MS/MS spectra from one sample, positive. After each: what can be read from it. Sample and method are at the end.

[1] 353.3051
321.279 | 0.16 <C21H37O2+>
163.148 | 0.18 <C12H19+>
151.148 | 0.30 <C11H19+>
149.133 | 0.23 <C11H17+>
137.133 | 0.18 <C10H17+>
123.117 | 0.75
121.101 | 0.24
109.102 | 1.00 <C8H13+>
107.086 | 0.16 <C8H11+>
97.102 | 0.17 <C7H13+>
95.086 | 0.52 <C7H11+>
85.065 | 0.22 <C5H9O+>
83.086 | 0.19 <C6H11+>
81.071 | 0.23 <C6H9+>
Result: Ion formula C22H41O3+; adduct and structure open. Eluted at 678 s.

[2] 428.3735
361.310 | 1.00 <C24H41O2+>
163.148 | 0.18 <C12H19+>
137.133 | 0.23 <C10H17+>
137.096 | 0.18
135.117 | 0.18
123.117 | 0.42
121.101 | 0.25
111.081 | 0.19 <C7H11O+>
109.102 | 0.58 <C8H13+>
107.086 | 0.17 <C8H11+>
97.102 | 0.22 <C7H13+>
95.086 | 0.45 <C7H11+>
83.086 | 0.20 <C6H11+>
81.071 | 0.24 <C6H9+>
Result: Ion formula C25H50NO4+; adduct and structure open. Eluted at 678 s.

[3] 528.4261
461.364 | 0.78 <C29H49O4+>
433.369 | 0.78 <C28H49O3+>
429.337 | 0.38 <C28H45O3+>
419.352 | 0.30
401.342 | 1.00 <C27H45O2+>
383.331 | 0.22
373.347 | 0.43
149.133 | 0.21 <C11H17+>
135.117 | 0.25
123.117 | 0.48
121.102 | 0.28
109.102 | 0.60 <C8H13+>
95.086 | 0.41 <C7H11+>
83.086 | 0.26 <C6H11+>
Result: C30H58NO6+; most likely C30H54O6 as [M+NH4]+. No structure assigned. Eluted at 679 s.

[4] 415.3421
333.279 | 0.69 <C22H37O2+>
305.284 | 0.30 <C21H37O+>
163.148 | 0.44 <C12H19+>
149.133 | 0.30 <C11H17+>
137.133 | 0.35 <C10H17+>
135.117 | 0.39
123.117 | 1.00
121.102 | 0.71
109.102 | 0.92 <C8H13+>
107.086 | 0.45 <C8H11+>
97.102 | 0.52 <C7H13+>
95.086 | 0.89 <C7H11+>
83.086 | 0.51 <C6H11+>
81.071 | 0.53 <C6H9+>
Result: C24H47O5+; most likely C24H46O5 as [M+H]+. No structure assigned. Eluted at 679 s.

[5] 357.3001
297.279 | 0.13 <C19H37O2+>
265.253 | 0.14 <C18H33O+>
247.242 | 0.11 <C18H31+>
163.148 | 0.13 <C12H19+>
143.107 | 0.09 <C8H15O2+>
137.133 | 0.17 <C10H17+>
123.117 | 1.00
121.101 | 0.12
111.081 | 0.11 <C7H11O+>
109.102 | 0.44 <C8H13+>
97.102 | 0.16 <C7H13+>
95.086 | 0.38 <C7H11+>
83.086 | 0.15 <C6H11+>
81.071 | 0.24 <C6H9+>
Result: C21H41O4+; most likely C21H40O4 as [M+H]+. No structure assigned. Eluted at 680 s.

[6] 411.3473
361.310 | 0.65 <C24H41O2+>
333.315 | 0.30
163.148 | 0.34 <C12H19+>
137.133 | 0.35 <C10H17+>
137.096 | 0.30
123.117 | 0.74
121.101 | 0.47
111.081 | 0.29 <C7H11O+>
109.102 | 1.00 <C8H13+>
107.086 | 0.39 <C8H11+>
97.102 | 0.38 <C7H13+>
95.086 | 0.85 <C7H11+>
83.086 | 0.38 <C6H11+>
81.071 | 0.44 <C6H9+>
Result: Ion formula C25H47O4+; adduct and structure open. Eluted at 680 s.

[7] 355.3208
163.148 | 0.14 <C12H19+>
151.148 | 0.21 <C11H19+>
149.133 | 0.16 <C11H17+>
137.133 | 0.23 <C10H17+>
135.117 | 0.13
125.133 | 0.14 <C9H17+>
123.117 | 1.00
121.101 | 0.16
111.117 | 0.36 <C8H15+>
109.102 | 0.71 <C8H13+>
97.102 | 0.55 <C7H13+>
95.086 | 0.58 <C7H11+>
83.086 | 0.47 <C6H11+>
81.071 | 0.29 <C6H9+>
Result: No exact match. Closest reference: Lactobacillic acid, CCCCCCC1CC1CCCCCCCCCC(=O)O ([M+H]+ 297.2788), shifted by +58.0419 (+C3H6O). (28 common, 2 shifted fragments) That gives C22H42O3 ([M+H]+). The link is tentative. Eluted at 680 s.

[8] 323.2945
149.133 | 0.31 <C11H17+>
137.132 | 0.27 <C10H17+>
135.117 | 0.31
125.132 | 0.19 <C9H17+>
123.117 | 0.72
121.102 | 0.38
111.117 | 0.47 <C8H15+>
111.081 | 0.22 <C7H11O+>
109.102 | 0.92 <C8H13+>
107.086 | 0.34 <C8H11+>
97.102 | 0.87 <C7H13+>
95.086 | 0.79 <C7H11+>
83.086 | 1.00 <C6H11+>
81.070 | 0.49 <C6H9+>
Result: Ion formula C21H39O2+; adduct and structure open. Eluted at 681 s.

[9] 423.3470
373.311 | 0.49 <C25H41O2+>
149.133 | 0.27 <C11H17+>
137.132 | 0.28 <C10H17+>
135.117 | 0.34
123.117 | 0.82
123.080 | 0.30
121.101 | 0.41
111.081 | 0.28 <C7H11O+>
111.044 | 0.26 <C6H7O2+>
109.102 | 1.00 <C8H13+>
107.086 | 0.40 <C8H11+>
95.086 | 0.90 <C7H11+>
83.086 | 0.30 <C6H11+>
81.071 | 0.42 <C6H9+>
Result: Ion formula C26H47O4+; adduct and structure open. Eluted at 681 s.

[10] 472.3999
405.335 | 0.30
395.352 | 0.47 <C25H47O3+>
391.321 | 0.33
373.311 | 0.40 <C25H41O2+>
363.326 | 0.58 <C24H43O2+>
151.148 | 0.44 <C11H19+>
137.133 | 0.36 <C10H17+>
123.117 | 0.96
121.101 | 0.35
109.102 | 1.00 <C8H13+>
97.102 | 0.33 <C7H13+>
95.086 | 0.74 <C7H11+>
83.086 | 0.32 <C6H11+>
81.071 | 0.37 <C6H9+>
Result: Ion formula C27H54NO5+; adduct and structure open. Eluted at 682 s.

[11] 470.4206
421.369 | 0.45 <C27H49O3+>
403.358 | 0.54 <C27H47O2+>
393.373 | 0.71 <C26H49O2+>
191.180 | 0.27 <C14H23+>
151.148 | 0.47 <C11H19+>
149.133 | 0.32 <C11H17+>
137.133 | 0.32 <C10H17+>
135.117 | 0.24
123.117 | 0.78
109.102 | 1.00 <C8H13+>
97.102 | 0.27 <C7H13+>
95.086 | 0.61 <C7H11+>
83.086 | 0.31 <C6H11+>
81.071 | 0.27 <C6H9+>
Result: Ion formula C28H56NO4+; adduct and structure open. Eluted at 682 s.

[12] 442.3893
375.326 | 1.00 <C25H43O2+>
347.331 | 0.58 <C24H43O+>
163.148 | 0.23 <C12H19+>
155.107 | 0.35 <C9H15O2+>
137.096 | 0.37
123.117 | 0.86
121.102 | 0.24
111.117 | 0.22 <C8H15+>
111.081 | 0.23 <C7H11O+>
109.102 | 0.55 <C8H13+>
97.102 | 0.28 <C7H13+>
95.086 | 0.37 <C7H11+>
83.086 | 0.24 <C6H11+>
81.071 | 0.19 <C6H9+>
Result: Ion formula C26H52NO4+; adduct and structure open. Eluted at 686 s.

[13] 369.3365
177.164 | 0.22 <C13H21+>
149.133 | 0.27 <C11H17+>
137.133 | 0.62 <C10H17+>
135.117 | 0.28
125.133 | 0.27 <C9H17+>
123.117 | 0.49
121.102 | 0.33
111.117 | 0.62 <C8H15+>
109.102 | 0.94 <C8H13+>
107.086 | 0.25 <C8H11+>
97.102 | 0.83 <C7H13+>
95.086 | 1.00 <C7H11+>
83.086 | 0.80 <C6H11+>
81.071 | 0.52 <C6H9+>
Result: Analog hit: FA 18:1 ethyl ester | [M+H]+ | delta +58.0419 | +C3H6O. (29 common, 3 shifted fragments) So [M+H]+ of C23H44O3. The scaffold is a hypothesis. Eluted at 687 s.

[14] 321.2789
321.279 | 0.09 <precursor>
149.133 | 0.10 <C11H17+>
137.132 | 0.25 <C10H17+>
135.117 | 0.10
123.117 | 1.00
123.081 | 0.08
121.101 | 0.16
109.102 | 0.82 <C8H13+>
107.086 | 0.11 <C8H11+>
97.102 | 0.08 <C7H13+>
95.086 | 0.99 <C7H11+>
93.070 | 0.09 <C7H9+>
83.086 | 0.15 <C6H11+>
81.071 | 0.44 <C6H9+>
Result: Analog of FA 20:3; mass difference +14.0157, +CH2. (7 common, 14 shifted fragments) Likely C21H36O2, observed as [M+H]+. Likely change: one more CH2 (methylated form or homolog). Treat the relationship as a lead only. Eluted at 687 s.

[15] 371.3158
177.164 | 0.13 <C13H21+>
151.148 | 0.11 <C11H19+>
149.133 | 0.11 <C11H17+>
137.133 | 0.54 <C10H17+>
135.117 | 0.11
123.117 | 1.00
121.101 | 0.17
111.117 | 0.12 <C8H15+>
109.102 | 0.90 <C8H13+>
107.086 | 0.12 <C8H11+>
97.102 | 0.21 <C7H13+>
95.086 | 0.82 <C7H11+>
83.086 | 0.25 <C6H11+>
81.071 | 0.50 <C6H9+>
Result: C22H43O4+; most likely C22H42O4 as [M+H]+. No structure assigned. Eluted at 689 s.

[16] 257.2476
257.248 | 1.00 <precursor>
145.123 | 0.13 <C8H17O2+>
137.133 | 0.06 <C10H17+>
131.107 | 0.06 <C7H15O2+>
129.091 | 0.09 <C7H13O2+>
123.117 | 0.42
121.102 | 0.06
111.117 | 0.13 <C8H15+>
109.102 | 0.25 <C8H13+>
97.102 | 0.16 <C7H13+>
95.086 | 0.28 <C7H11+>
85.102 | 0.13 <C6H13+>
83.086 | 0.14 <C6H11+>
81.071 | 0.21 <C6H9+>
Result: Ion formula C16H33O2+; adduct and structure open. Eluted at 690 s.

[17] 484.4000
417.376 | 0.30
151.148 | 0.30 <C11H19+>
149.133 | 0.25 <C11H17+>
137.133 | 0.31 <C10H17+>
123.117 | 0.66
123.081 | 0.27
121.101 | 0.41
111.117 | 0.27 <C8H15+>
109.102 | 1.00 <C8H13+>
99.045 | 0.40 <C5H7O2+>
97.102 | 0.44 <C7H13+>
95.086 | 0.70 <C7H11+>
83.086 | 0.76 <C6H11+>
81.071 | 0.44 <C6H9+>
Result: Tentative composition C28H54NO5+. Eluted at 690 s.

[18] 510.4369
493.410 | 0.16 <C27H57O7+>
283.175 | 0.14 <C12H27O7+>
177.113 | 0.15
133.086 | 0.52
123.117 | 0.08
121.102 | 0.09
109.102 | 0.17 <C8H13+>
107.086 | 0.10 <C8H11+>
97.102 | 0.10 <C7H13+>
95.086 | 0.16 <C7H11+>
89.060 | 1.00
85.102 | 0.16 <C6H13+>
83.086 | 0.11 <C6H11+>
81.071 | 0.10 <C6H9+>
Result: C27H60NO7+; most likely C27H56O7 as [M+NH4]+. No structure assigned. Eluted at 691 s.
Structure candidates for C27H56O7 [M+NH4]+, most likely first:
  CCCCCCCCCCCCCCCOCCOCCOCCOCCOCCOCCO 0.52
  something else 0.48

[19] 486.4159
405.336 | 0.29
387.326 | 0.34 <C26H43O2+>
377.342 | 0.17 <C25H45O2+>
151.148 | 0.17 <C11H19+>
137.133 | 0.33 <C10H17+>
135.117 | 0.21
123.117 | 0.47
121.102 | 0.22
109.102 | 1.00 <C8H13+>
107.086 | 0.20 <C8H11+>
97.102 | 0.22 <C7H13+>
95.086 | 0.64 <C7H11+>
83.086 | 0.21 <C6H11+>
81.071 | 0.30 <C6H9+>
Result: Ion formula C28H56NO5+; adduct and structure open. Eluted at 692 s.

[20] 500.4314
433.369 | 0.28 <C28H49O3+>
401.343 | 0.23 <C27H45O2+>
151.148 | 0.31 <C11H19+>
137.133 | 0.34 <C10H17+>
135.117 | 0.24
123.117 | 0.72
121.101 | 0.30
111.117 | 0.24 <C8H15+>
109.102 | 1.00 <C8H13+>
107.086 | 0.22 <C8H11+>
97.102 | 0.30 <C7H13+>
95.086 | 0.64 <C7H11+>
83.086 | 0.32 <C6H11+>
81.070 | 0.28 <C6H9+>
Result: C29H58NO5+; most likely C29H54O5 as [M+NH4]+. No structure assigned. Eluted at 693 s.

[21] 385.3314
153.127 | 0.10 <C10H17O+>
149.133 | 0.09 <C11H17+>
139.112 | 0.10 <C9H15O+>
137.133 | 0.33 <C10H17+>
135.117 | 0.10
129.091 | 0.14 <C7H13O2+>
123.117 | 1.00
121.101 | 0.12
109.102 | 0.63 <C8H13+>
107.086 | 0.10 <C8H11+>
97.102 | 0.15 <C7H13+>
95.086 | 0.61 <C7H11+>
83.086 | 0.16 <C6H11+>
81.071 | 0.36 <C6H9+>
Result: C23H45O4+; most likely C23H44O4 as [M+H]+. No structure assigned. Eluted at 695 s.

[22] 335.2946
335.294 | 0.08 <precursor>
149.133 | 0.10 <C11H17+>
137.133 | 0.17 <C10H17+>
135.117 | 0.08
123.117 | 1.00
123.081 | 0.11
121.102 | 0.14
119.087 | 0.08 <C9H11+>
109.102 | 0.64 <C8H13+>
107.086 | 0.15 <C8H11+>
97.102 | 0.12 <C7H13+>
95.086 | 0.84 <C7H11+>
83.086 | 0.11 <C6H11+>
81.070 | 0.46 <C6H9+>
Result: Ion formula C22H39O2+; adduct and structure open. Eluted at 695 s.

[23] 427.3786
163.149 | 0.09 <C12H19+>
137.133 | 0.22 <C10H17+>
135.117 | 0.09
125.097 | 0.10
123.117 | 1.00
121.102 | 0.14
111.117 | 0.17 <C8H15+>
111.081 | 0.13 <C7H11O+>
109.102 | 0.53 <C8H13+>
107.086 | 0.12 <C8H11+>
97.102 | 0.21 <C7H13+>
95.086 | 0.60 <C7H11+>
83.086 | 0.23 <C6H11+>
81.071 | 0.27 <C6H9+>
Result: Level 4: C26H50O4 | [M+H]+. Eluted at 700 s.

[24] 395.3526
163.148 | 0.14 <C12H19+>
151.148 | 0.30 <C11H19+>
149.133 | 0.16 <C11H17+>
137.133 | 0.21 <C10H17+>
123.117 | 0.73
121.102 | 0.22
111.117 | 0.14 <C8H15+>
109.102 | 1.00 <C8H13+>
107.086 | 0.16 <C8H11+>
97.102 | 0.19 <C7H13+>
95.086 | 0.56 <C7H11+>
85.065 | 0.23 <C5H9O+>
83.086 | 0.21 <C6H11+>
81.071 | 0.28 <C6H9+>
Result: Ion formula C25H47O3+; adduct and structure open. Eluted at 704 s.

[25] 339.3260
163.148 | 0.35 <C12H19+>
149.132 | 0.36 <C11H17+>
125.096 | 0.41
123.117 | 0.66
121.102 | 0.63
111.117 | 0.48 <C8H15+>
111.081 | 0.56 <C7H11O+>
109.102 | 0.83 <C8H13+>
107.086 | 0.56 <C8H11+>
97.102 | 0.59 <C7H13+>
95.086 | 1.00 <C7H11+>
85.102 | 0.40 <C6H13+>
83.086 | 0.63 <C6H11+>
81.071 | 0.50 <C6H9+>
Result: C22H43O2+; most likely C22H42O2 as [M+H]+. No structure assigned. Eluted at 706 s.

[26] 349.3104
137.133 | 0.08 <C10H17+>
135.117 | 0.10
123.117 | 1.00
123.081 | 0.09
121.102 | 0.13
119.086 | 0.06 <C9H11+>
111.081 | 0.07 <C7H11O+>
109.102 | 0.55 <C8H13+>
107.086 | 0.11 <C8H11+>
97.102 | 0.09 <C7H13+>
95.086 | 0.63 <C7H11+>
93.070 | 0.08 <C7H9+>
83.086 | 0.13 <C6H11+>
81.071 | 0.36 <C6H9+>
Result: Ion formula C23H41O2+; adduct and structure open. Eluted at 707 s.

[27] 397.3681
151.148 | 0.21 <C11H19+>
149.133 | 0.26 <C11H17+>
137.133 | 0.24 <C10H17+>
135.117 | 0.26
125.133 | 0.28 <C9H17+>
123.117 | 1.00
121.101 | 0.27
111.117 | 0.56 <C8H15+>
109.102 | 1.00 <C8H13+>
107.086 | 0.25 <C8H11+>
97.102 | 0.71 <C7H13+>
95.086 | 0.79 <C7H11+>
83.086 | 0.75 <C6H11+>
81.071 | 0.48 <C6H9+>
Result: C25H49O3+; most likely C25H48O3 as [M+H]+. No structure assigned. Eluted at 708 s.

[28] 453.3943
177.164 | 0.48 <C13H21+>
149.132 | 0.36 <C11H17+>
137.133 | 0.41 <C10H17+>
135.117 | 0.55
123.117 | 1.00
121.101 | 0.60
111.117 | 0.41 <C8H15+>
111.081 | 0.41 <C7H11O+>
109.102 | 0.93 <C8H13+>
107.086 | 0.44 <C8H11+>
97.102 | 0.61 <C7H13+>
95.086 | 0.86 <C7H11+>
83.086 | 0.75 <C6H11+>
81.071 | 0.54 <C6H9+>
Result: C28H53O4+; most likely C28H52O4 as [M+H]+. No structure assigned. Eluted at 709 s.

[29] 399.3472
151.148 | 0.11 <C11H19+>
139.112 | 0.10 <C9H15O+>
137.133 | 0.26 <C10H17+>
135.117 | 0.09
123.117 | 1.00
121.101 | 0.12
111.117 | 0.13 <C8H15+>
111.081 | 0.10 <C7H11O+>
109.102 | 0.74 <C8H13+>
107.086 | 0.09 <C8H11+>
97.102 | 0.19 <C7H13+>
95.086 | 0.57 <C7H11+>
83.086 | 0.20 <C6H11+>
81.071 | 0.36 <C6H9+>
Result: C24H47O4+; most likely C24H46O4 as [M+H]+. No structure assigned. Eluted at 710 s.

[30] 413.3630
163.149 | 0.12 <C12H19+>
153.128 | 0.11 <C10H17O+>
151.148 | 0.17 <C11H19+>
149.133 | 0.11 <C11H17+>
137.133 | 0.55 <C10H17+>
123.117 | 0.99
121.102 | 0.13
111.117 | 0.22 <C8H15+>
109.102 | 1.00 <C8H13+>
107.086 | 0.11 <C8H11+>
97.102 | 0.27 <C7H13+>
95.086 | 0.88 <C7H11+>
83.086 | 0.27 <C6H11+>
81.071 | 0.43 <C6H9+>
Result: C25H49O4+; most likely C25H48O4 as [M+H]+. No structure assigned. Eluted at 715 s.

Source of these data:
Source given for the study: environmental samples
MS platform: Q Exactive
Study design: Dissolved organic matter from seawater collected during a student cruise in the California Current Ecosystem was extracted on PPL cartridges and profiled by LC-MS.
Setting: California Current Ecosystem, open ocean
Material: seawater dissolved organic matter
Extract: solid-phase extraction, PPL cartridge
Study: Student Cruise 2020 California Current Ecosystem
Keywords: DOM, Ocean, CCE
